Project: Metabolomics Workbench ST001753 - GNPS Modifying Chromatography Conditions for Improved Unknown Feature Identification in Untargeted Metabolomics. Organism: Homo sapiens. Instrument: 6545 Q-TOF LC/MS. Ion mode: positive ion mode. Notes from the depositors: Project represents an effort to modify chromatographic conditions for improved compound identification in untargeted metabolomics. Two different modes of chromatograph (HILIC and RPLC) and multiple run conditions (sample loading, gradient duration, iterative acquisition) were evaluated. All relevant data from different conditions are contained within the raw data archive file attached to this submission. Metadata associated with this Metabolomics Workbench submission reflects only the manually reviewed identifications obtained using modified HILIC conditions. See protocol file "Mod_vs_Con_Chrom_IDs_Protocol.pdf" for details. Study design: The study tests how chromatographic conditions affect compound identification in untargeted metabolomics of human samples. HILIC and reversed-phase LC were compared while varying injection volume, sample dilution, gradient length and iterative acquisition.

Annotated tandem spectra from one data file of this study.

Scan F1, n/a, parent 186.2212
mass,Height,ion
41.0389,161,
57.0701,276,C4H9+ (piece *CCCC)
58.0646,19,
72.0808,23,C4H10N+
74.0961,401,C4H12N+
86.0949,21,
127.0028,29,
128.1404,40,
130.1590,602,C8H20N+ (piece *N(CCCC)CCCC)
186.2208,999,C12H28N+ precursor
ID: [M+H]+, C12H27N, CCCCN(CCCC)CCCC, Tributylamine [level 2]

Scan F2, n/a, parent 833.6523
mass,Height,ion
86.0962,30,C5H12N+
146.9821,9,C2H5NaO4P+
650.5832,53,
774.5771,128,C44H82NNaO6P+ (C3H9N lost)
775.5785,23,
833.6508,999,C47H91N2NaO6P+ precursor
ID: Ion C47H91N2NaO6P+, likely [M+Na]+ of C47H91N2O6P; structure open. Class: Sphingolipids.

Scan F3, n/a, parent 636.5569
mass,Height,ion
83.0850,47,C6H11+
245.2241,42,
263.2354,84,C18H31O+
337.2723,964,C21H37O3+
338.2743,68,
339.2878,999,C21H39O3+
340.2921,82,
601.5179,615,C39H69O4+ (H2O + NH3 lost)
602.5184,107,
619.5297,38,
ID: [M+NH4]+ of DG 18:1_18:2, C39H70O5 (rule-based lipid annotation).

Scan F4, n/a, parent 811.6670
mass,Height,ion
86.0964,13,
184.0723,999,C5H15NO4P+
185.0752,13,
752.5239,11,
811.6672,415,C47H92N2O6P+ precursor
ID: Lipid SM 42:3;O2 (C47H91N2O6P, [M+H]+); chains and positions are not fixed.

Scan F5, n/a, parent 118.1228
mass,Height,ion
42.0338,45,
44.0500,999,C2H6N+ (C4H10O lost)
45.0338,502,C2H5O+ (C4H11N lost)
46.0648,48,C2H8N+ (C4H8O lost)
58.0655,333,C3H8N+ (C3H8O lost)
59.0728,179,
72.0806,770,C4H10N+ (C2H6O lost)
74.0966,414,C4H12N+ (C2H4O lost)
100.1121,729,C6H14N+ (H2O lost)
118.1214,367,C6H16NO+ precursor
ID: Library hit: N,N-Diethylethanolamine; C6H15NO; [M+H]+; CCN(CC)CCO.

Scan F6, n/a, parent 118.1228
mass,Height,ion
44.0499,999,C2H6N+ (C4H10O lost)
45.0337,373,C2H5O+ (C4H11N lost)
58.0650,344,C3H8N+ (C3H8O lost)
59.0734,196,
71.9287,72,
72.0806,701,C4H10N+ (C2H6O lost)
74.0962,285,C4H12N+ (C2H4O lost)
76.9331,69,
100.1119,417,C6H14N+ (H2O lost)
118.1226,391,C6H16NO+ precursor
ID: [M+H]+, C6H15NO, CCN(CC)CCO, N,N-Diethylethanolamine [level 2]. Class: Organic nitrogen compounds > Organonitrogen compounds.

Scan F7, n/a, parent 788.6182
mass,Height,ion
57.0336,11,
124.9990,12,
184.0730,999,C5H15NO4P+
185.0747,38,
292.9578,12,
524.3657,14,
788.6153,998,C44H87NO8P+ precursor
ID: Fragments are those of a phosphatidylcholine. Mass fits PC 36:1, C44H86NO8P, as [M+H]+.

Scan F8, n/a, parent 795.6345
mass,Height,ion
86.0958,48,C5H12N+
146.9819,16,C2H5NaO4P+
184.0733,27,
185.1612,5,
226.9460,6,
612.5656,53,
736.4260,5,
736.5576,146,C41H80NNaO6P+ (C3H9N lost)
737.5621,26,
795.6335,999,C44H89N2NaO6P+ precursor
ID: Ion C44H89N2NaO6P+, likely [M+Na]+ of C44H89N2O6P; structure open. Class: Sphingolipids.

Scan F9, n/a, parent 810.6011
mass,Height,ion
86.0977,40,
146.9807,15,
184.0730,548,
605.5383,8,
627.5314,58,
630.6263,8,
751.5230,99,C41H77NaO8P+ (C3H9N lost)
752.5256,10,
792.6744,9,
810.5972,999,C44H86NNaO8P+ precursor
ID: Composition C44H86NNaO8P+; not identified further. Class: Glycerophospholipids.

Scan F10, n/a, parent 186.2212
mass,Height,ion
41.0388,72,C3H5+
44.0490,16,
51.9399,23,
57.0705,273,C4H9+
57.9343,14,
72.0812,18,C4H10N+
74.0973,156,
128.1408,50,
130.1593,447,C8H20N+ (C4H8 lost)
186.2210,999,C12H28N+ precursor
ID: Composition C12H28N+; not identified further. Class: Organonitrogen compounds.

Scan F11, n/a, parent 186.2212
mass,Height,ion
41.0391,197,
54.0339,20,
57.0702,429,C4H9+ (piece *CCCC)
72.0809,15,C4H10N+
74.0972,189,C4H12N+
86.0981,15,
121.0759,12,
128.1421,48,C8H18N+ (piece *N(CCCC)CCCC)
130.1584,536,C8H20N+ (piece *N(CCCC)CCCC)
186.2215,999,C12H28N+ precursor
ID: [M+H]+, C12H27N, CCCCN(CCCC)CCCC, Tributylamine [level 2]

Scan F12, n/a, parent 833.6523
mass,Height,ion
67.0548,6,C5H7+
86.0959,47,C5H12N+
146.9803,6,
354.6662,6,
610.5892,7,
650.5824,51,
774.5737,128,C44H82NNaO6P+ (C3H9N lost)
775.5754,13,
780.1098,5,
833.6507,999,C47H91N2NaO6P+ precursor
ID: Ion C47H91N2NaO6P+, likely [M+Na]+ of C47H91N2O6P; structure open. Class: Sphingolipids.

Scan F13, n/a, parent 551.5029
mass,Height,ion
43.0539,50,C3H7+
57.0705,190,C4H9+
67.0550,94,C5H7+
71.0856,81,C5H11+
85.1007,77,C6H13+
90.9776,46,
95.0859,81,C7H11+
97.1025,44,
239.2343,126,
551.5016,999,C35H67O4+ precursor
ID: Composition C35H67O4+; not identified further. Class: Glycerolipids.

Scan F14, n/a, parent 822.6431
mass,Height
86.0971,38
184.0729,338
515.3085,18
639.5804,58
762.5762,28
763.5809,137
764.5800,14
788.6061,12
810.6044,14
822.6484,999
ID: No annotation.

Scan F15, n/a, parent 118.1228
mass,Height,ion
44.0499,999,C2H6N+ (C4H10O lost)
45.0339,456,C2H5O+ (C4H11N lost)
46.0652,84,C2H8N+ (C4H8O lost)
58.0654,272,C3H8N+ (C3H8O lost)
59.0731,265,
71.9294,38,
72.0808,728,C4H10N+ (C2H6O lost)
74.0961,253,C4H12N+ (C2H4O lost)
100.1116,609,C6H14N+ (H2O lost)
118.1223,258,C6H16NO+ precursor
ID: Neutral formula C6H15NO ([M+H]+); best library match N,N-Diethylethanolamine, SMILES CCN(CC)CCO. Compound class: Organic nitrogen compounds / Organonitrogen compounds.

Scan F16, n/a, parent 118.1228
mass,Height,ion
44.0500,999,C2H6N+ (C4H10O lost)
45.0340,436,C2H5O+ (C4H11N lost)
58.0651,289,C3H8N+ (C3H8O lost)
59.0733,222,
72.0808,699,C4H10N+ (C2H6O lost)
74.0599,24,
74.0967,296,C4H12N+ (C2H4O lost)
90.0914,22,
100.1120,464,C6H14N+ (H2O lost)
118.1227,186,C6H16NO+ precursor
ID: [M+H]+, C6H15NO, CCN(CC)CCO, N,N-Diethylethanolamine [level 2]

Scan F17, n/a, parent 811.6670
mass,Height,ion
56.0486,19,
64.9787,19,
86.0948,37,
104.1070,21,
184.0720,999,C5H15NO4P+
590.5472,25,
606.5582,23,
628.5214,24,
752.5278,67,
811.6656,370,C47H92N2O6P+ precursor
ID: Lipid: SM 42:3;O2 (C47H91N2O6P, [M+H]+). Sum composition; the individual chains are not resolved.

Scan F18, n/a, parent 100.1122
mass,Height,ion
44.0502,999,C2H6N+ (C4H8 lost)
55.0546,189,C4H7+ (C2H7N lost)
55.9345,99,
56.0504,58,
58.0294,306,
58.0656,97,C3H8N+ (C3H6 lost)
71.9289,132,
72.0808,603,C4H10N+ (C2H4 lost)
72.9373,307,
100.1119,331,C6H14N+ precursor
ID: Ion C6H14N+, likely [M+H]+ of C6H13N; structure open.
Structure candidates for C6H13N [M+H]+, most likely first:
CC1CCCCN1: 0.13
Cyclohexylamine, NC1CCCCC1: 0.06
2,5-dimethylpyrrolidine, CC1CCC(C)N1: 0.03
other: 0.78

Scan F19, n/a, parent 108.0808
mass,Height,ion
41.0386,135,C3H5+ (C4H5N lost)
65.0375,39,C5H5+ (C2H5N lost)
67.0538,159,C5H7+ (C2H3N lost)
68.0503,32,
80.0496,55,C5H6N+ (C2H4 lost)
81.0556,12,
91.0560,30,
92.0490,94,C6H6N+ (CH4 lost)
93.0558,28,
108.0804,999,C7H10N+ precursor
ID: Formula C7H9N, ion [M+H]+. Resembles 2,6-Dimethylpyridine (Cc1cccc(C)n1) but not peak for peak; possibly an isomer.

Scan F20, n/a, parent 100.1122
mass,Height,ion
41.0390,156,C3H5+ (C3H9N lost)
44.0499,999,C2H6N+ (C4H8 lost)
55.0542,346,C4H7+ (C2H7N lost)
58.0296,362,
69.0330,144,
71.9291,290,
72.0811,719,C4H10N+ (C2H4 lost)
72.9372,111,
83.0832,115,
100.1121,738,C6H14N+ precursor
ID: Ion C6H14N+, likely [M+H]+ of C6H13N; structure open.
Structure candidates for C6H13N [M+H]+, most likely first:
CC1CCCCN1: 0.13
Cyclohexylamine, NC1CCCCC1: 0.06
2,5-dimethylpyrrolidine, CC1CCC(C)N1: 0.03
other: 0.78

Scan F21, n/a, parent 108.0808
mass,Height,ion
41.0381,49,C3H5+ (C4H5N lost)
56.0213,20,
56.0491,40,C3H6N+ (C4H4 lost)
65.0379,174,C5H5+ (C2H5N lost)
67.0536,127,C5H7+ (C2H3N lost)
78.0455,60,C6H6+•
81.0566,33,
92.0524,96,
93.0566,43,
108.0807,999,C7H10N+ precursor
ID: Composition C7H10N+; not identified further. Class: Pyridines and derivatives.

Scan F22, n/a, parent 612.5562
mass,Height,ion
57.0696,19,
95.0856,30,
97.1009,18,
265.2528,21,
313.2722,999,C19H37O3+
314.2758,96,
339.2881,850,C21H39O3+
340.2920,68,
577.5181,757,C37H69O4+ (H2O + NH3 lost)
578.5206,137,
ID: DG 16:0_18:1, C37H70O5, [M+NH4]+; diacylglycerol by its class-specific fragments.

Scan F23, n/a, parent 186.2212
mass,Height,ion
41.0393,155,
57.0702,400,C4H9+
72.0807,27,C4H10N+
74.0964,39,C4H12N+
88.1107,26,
110.9717,20,
113.9751,7,
128.1431,22,C8H18N+ (C4H10 lost)
130.1584,421,C8H20N+ (C4H8 lost)
186.2213,999,C12H28N+ precursor
ID: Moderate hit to Tributylamine, CCCCN(CCCC)CCCC; C12H27N as [M+H]+. The formula is firmer than the structure.

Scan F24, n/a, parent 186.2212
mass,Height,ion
41.0390,159,
57.0704,313,C4H9+ (piece *CCCC)
74.0962,284,C4H12N+
86.0940,8,
128.1426,49,C8H18N+ (piece *N(CCCC)CCCC)
130.1590,338,C8H20N+ (piece *N(CCCC)CCCC)
186.2206,999,C12H28N+ precursor
ID: Neutral formula C12H27N ([M+H]+); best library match Tributylamine, SMILES C(CCC)N(CCCC)CCCC.

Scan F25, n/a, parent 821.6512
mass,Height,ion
86.0964,22,C5H12N+
146.9814,11,C2H5NaO4P+
184.0740,6,
638.5845,41,
762.5748,146,C43H82NNaO6P+ (C3H9N lost)
763.5786,22,
821.6498,999,C46H91N2NaO6P+ precursor
ID: Ion C46H91N2NaO6P+, likely [M+Na]+ of C46H91N2O6P; structure open. Class: Sphingolipids.

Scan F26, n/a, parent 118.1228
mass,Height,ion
42.0342,47,
44.0501,999,C2H6N+ (C4H10O lost)
45.0340,543,C2H5O+ (C4H11N lost)
46.0650,63,C2H8N+ (C4H8O lost)
58.0653,392,C3H8N+ (C3H8O lost)
59.0731,208,
72.0810,804,C4H10N+ (C2H6O lost)
74.0965,267,C4H12N+ (C2H4O lost)
100.1116,456,C6H14N+ (H2O lost)
118.1220,284,C6H16NO+ precursor
ID: Level 2: N,N-Diethylethanolamine | C6H15NO | [M+H]+ | CCN(CC)CCO

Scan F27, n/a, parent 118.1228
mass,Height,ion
44.0499,999,C2H6N+ (C4H10O lost)
45.0339,665,C2H5O+ (C4H11N lost)
46.0653,122,C2H8N+ (C4H8O lost)
58.0655,375,C3H8N+ (C3H8O lost)
59.0728,307,
70.0651,57,C4H8N+ (C2H8O lost)
72.0810,973,C4H10N+ (C2H6O lost)
74.0967,367,C4H12N+ (C2H4O lost)
100.1118,841,C6H14N+ (H2O lost)
118.1222,459,C6H16NO+ precursor
ID: [M+H]+, C6H15NO, CCN(CC)CCO, N,N-Diethylethanolamine [level 2]. Compound class: Organic nitrogen compounds > Organonitrogen compounds.

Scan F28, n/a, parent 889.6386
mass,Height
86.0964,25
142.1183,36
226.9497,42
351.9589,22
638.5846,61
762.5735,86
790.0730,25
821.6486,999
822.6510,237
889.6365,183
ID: No annotation.

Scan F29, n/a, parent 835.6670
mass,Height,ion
86.0960,49,C5H12N+
107.0867,10,
146.9814,21,C2H5NaO4P+
575.4921,16,
652.5990,59,
662.9550,8,
776.5942,147,C44H84NNaO6P+ (C3H9N lost)
777.5953,19,
809.6486,12,
835.6644,999,C47H93N2NaO6P+ precursor
ID: Lipid SM 42:2;O2 (C47H93N2O6P, [M+Na]+); chains and positions are not fixed.

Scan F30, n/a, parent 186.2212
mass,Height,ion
41.0388,191,C3H5+
57.0700,284,C4H9+
72.0783,10,
74.0967,357,C4H12N+
88.0747,23,
125.0946,19,
128.1416,70,
130.1584,522,C8H20N+ (C4H8 lost)
186.2214,999,C12H28N+ precursor
ID: Composition C12H28N+; not identified further.

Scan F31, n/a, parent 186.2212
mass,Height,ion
41.0390,76,
55.0535,8,
57.0698,423,C4H9+ (piece *CCCC)
72.0811,25,C4H10N+
74.0965,331,C4H12N+
78.9507,9,
128.1417,48,
130.1585,476,C8H20N+ (piece *N(CCCC)CCCC)
143.0678,14,
186.2200,999,C12H28N+ precursor
ID: [M+H]+, C12H27N, CCCCN(CCCC)CCCC, Tributylamine [level 2]

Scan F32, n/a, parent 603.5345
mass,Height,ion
67.0542,27,C5H7+
69.0701,28,C5H9+
95.0848,58,C7H11+
97.1013,26,C7H13+
109.1003,60,C8H13+
135.1162,38,C10H15+
149.1310,27,
247.2431,30,
265.2519,117,C18H33O+
603.5328,999,C39H71O4+ precursor
ID: Ion C39H71O4+, likely [M+H-H2O]+ of C39H72O5; structure open. Class: Glycerolipids.

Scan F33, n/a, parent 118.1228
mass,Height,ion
44.0500,999,C2H6N+ (C4H10O lost)
45.0341,345,C2H5O+ (C4H11N lost)
46.0647,47,C2H8N+ (C4H8O lost)
58.0649,215,C3H8N+ (C3H8O lost)
59.0731,179,
70.0648,61,C4H8N+ (C2H8O lost)
72.0807,644,C4H10N+ (C2H6O lost)
74.0965,177,C4H12N+ (C2H4O lost)
100.1122,497,C6H14N+ (H2O lost)
118.1228,267,C6H16NO+ precursor
ID: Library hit: N,N-Diethylethanolamine; C6H15NO; [M+H]+; CCN(CC)CCO. Class: Organic nitrogen compounds / Organonitrogen compounds.

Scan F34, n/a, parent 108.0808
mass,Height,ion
41.0389,90,C3H5+ (C4H5N lost)
65.0395,134,
67.0545,228,C5H7+ (C2H3N lost)
68.0506,38,
79.0529,60,
80.0600,42,
91.0539,41,
92.0496,201,C6H6N+ (CH4 lost)
93.0562,96,C6H7N+•
108.0806,999,C7H10N+ precursor
ID: Neutral formula C7H9N ([M+H]+); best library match 2,6-Dimethylpyridine, SMILES c1cc(C)nc(C)c1. The isomer 3,5-Dimethylpyridine (Cc1cncc(C)c1) fits about as well.

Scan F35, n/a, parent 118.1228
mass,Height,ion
42.0335,60,
44.0500,999,C2H6N+ (C4H10O lost)
45.0340,704,C2H5O+ (C4H11N lost)
46.0655,108,C2H8N+ (C4H8O lost)
58.0650,253,C3H8N+ (C3H8O lost)
59.0730,159,
72.0808,854,C4H10N+ (C2H6O lost)
74.0963,299,C4H12N+ (C2H4O lost)
100.1118,727,C6H14N+ (H2O lost)
118.1224,395,C6H16NO+ precursor
ID: C6H15NO, seen as [M+H]+. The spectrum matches N,N-Diethylethanolamine, CCN(CC)CCO (MSI level 2). Belongs to Organic nitrogen compounds / Organonitrogen compounds.

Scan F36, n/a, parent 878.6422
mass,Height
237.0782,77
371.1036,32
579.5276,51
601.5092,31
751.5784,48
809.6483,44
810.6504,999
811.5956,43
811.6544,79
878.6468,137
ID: Unknown.

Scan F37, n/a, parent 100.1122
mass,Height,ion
41.0389,303,C3H5+ (C3H9N lost)
44.0500,999,C2H6N+ (C4H8 lost)
53.0395,64,C4H5+ (C2H9N lost)
55.0546,946,C4H7+ (C2H7N lost)
58.0289,588,
69.0341,76,
71.9302,105,
72.0807,527,C4H10N+ (C2H4 lost)
72.9373,264,
100.1112,296,C6H14N+ precursor
ID: Ion C6H14N+, likely [M+H]+ of C6H13N; structure open.
Structure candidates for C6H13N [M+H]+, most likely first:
CC1CCCCN1: 0.13
Cyclohexylamine, NC1CCCCC1: 0.06
2,5-dimethylpyrrolidine, CC1CCC(C)N1: 0.03
other: 0.78

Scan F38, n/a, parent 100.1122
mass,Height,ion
43.0543,72,C3H7+ (C3H7N lost)
44.0500,999,C2H6N+ (C4H8 lost)
55.0546,400,C4H7+ (C2H7N lost)
58.0294,183,
69.0337,44,
70.0636,104,
71.9285,135,
72.0813,566,C4H10N+ (C2H4 lost)
72.9362,50,
100.1126,305,C6H14N+ precursor
ID: Ion C6H14N+, likely [M+H]+ of C6H13N; structure open.
Structure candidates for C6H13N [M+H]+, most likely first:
CC1CCCCN1: 0.13
Cyclohexylamine, NC1CCCCC1: 0.06
2,5-dimethylpyrrolidine, CC1CCC(C)N1: 0.03
other: 0.78
